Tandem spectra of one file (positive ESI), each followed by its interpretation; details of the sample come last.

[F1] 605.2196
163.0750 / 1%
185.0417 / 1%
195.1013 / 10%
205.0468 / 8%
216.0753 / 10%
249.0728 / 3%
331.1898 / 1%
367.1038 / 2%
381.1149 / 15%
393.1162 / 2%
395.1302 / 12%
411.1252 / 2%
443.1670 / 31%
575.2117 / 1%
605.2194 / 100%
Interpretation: Likely formula C28H38O13 ([M+Na]+, ion C28H38NaO13+). Likely class: Lignan glycosides. Estimated probability 0.97. It comes off at 5.5 min.
Assigned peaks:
605.2194 C28H38NaO13+ precursor
575.2117 C27H36NaO12+
443.1670 C22H28NaO8+
411.1252 C17H24NaO10+
395.1302 C17H24NaO9+
381.1149 C16H22NaO9+
367.1038 C17H19O9+
249.0728 C11H14NaO5+
216.0753 C11H13NaO3+•
205.0468 C9H10NaO4+
195.1013 C11H15O3+
185.0417 C6H10NaO5+
163.0750 C10H11O2+
Chance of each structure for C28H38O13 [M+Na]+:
C=CCc1cc(OC)c(OC(CO)C(O)c2cc(OC)c(OC3OC(CO)C(O)C(O)C3O)c(OC)c2)c(OC)c1 (in silico) (0.11)
none of these (0.89)

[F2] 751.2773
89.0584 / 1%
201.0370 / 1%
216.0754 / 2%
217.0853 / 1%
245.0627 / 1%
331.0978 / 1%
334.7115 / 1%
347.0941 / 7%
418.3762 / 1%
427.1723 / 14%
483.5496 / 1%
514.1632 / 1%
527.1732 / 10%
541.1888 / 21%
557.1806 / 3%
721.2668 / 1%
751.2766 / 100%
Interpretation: Likely formula C34H48O17 ([M+Na]+, ion C34H48NaO17+). Estimated probability 0.94. It comes off at 5.5 min.
Assigned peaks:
751.2766 C34H48NaO17+ precursor
427.1723 C22H28NaO7+
347.0941 C12H20NaO10+
217.0853 C13H13O3+
216.0754 C11H13NaO3+•
201.0370 C6H10NaO6+

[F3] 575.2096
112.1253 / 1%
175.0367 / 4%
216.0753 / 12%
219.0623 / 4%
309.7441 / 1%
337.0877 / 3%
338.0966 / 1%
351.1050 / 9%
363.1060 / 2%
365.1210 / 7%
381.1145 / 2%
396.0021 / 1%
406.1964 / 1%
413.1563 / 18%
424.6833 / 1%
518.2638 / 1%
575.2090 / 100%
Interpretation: Likely formula C27H36O12 ([M+Na]+, ion C27H36NaO12+). Estimated probability 0.94. It comes off at 5.5 min.
Assigned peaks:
575.2090 C27H36NaO12+ precursor
413.1563 C21H26NaO7+
381.1145 C16H22NaO9+
351.1050 C15H20NaO8+
337.0877 C14H18NaO8+
219.0623 C10H12NaO4+
216.0753 C11H13NaO3+•
175.0367 C8H8NaO3+
Chance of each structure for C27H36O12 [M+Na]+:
C=CCc1cc(OC)c(OC(CO)C(O)c2ccc(OC3OC(CO)C(O)C(O)C3O)c(OC)c2)c(OC)c1 (in silico) (0.17)
COCC=Cc1ccc(OC(CO)C(O)c2ccc(OC3OC(CO)C(O)C(O)C3O)c(OC)c2)c(OC)c1 (0.13)
none of these (0.70)

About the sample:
Organism: Pachypodium succulentum
Mass spectrometer: Orbitrap Fusion
Study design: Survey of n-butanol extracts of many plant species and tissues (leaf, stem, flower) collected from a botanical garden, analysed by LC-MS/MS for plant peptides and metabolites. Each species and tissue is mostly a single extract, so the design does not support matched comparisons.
Material: stem
Setting: botanical garden, adult live plants
Title: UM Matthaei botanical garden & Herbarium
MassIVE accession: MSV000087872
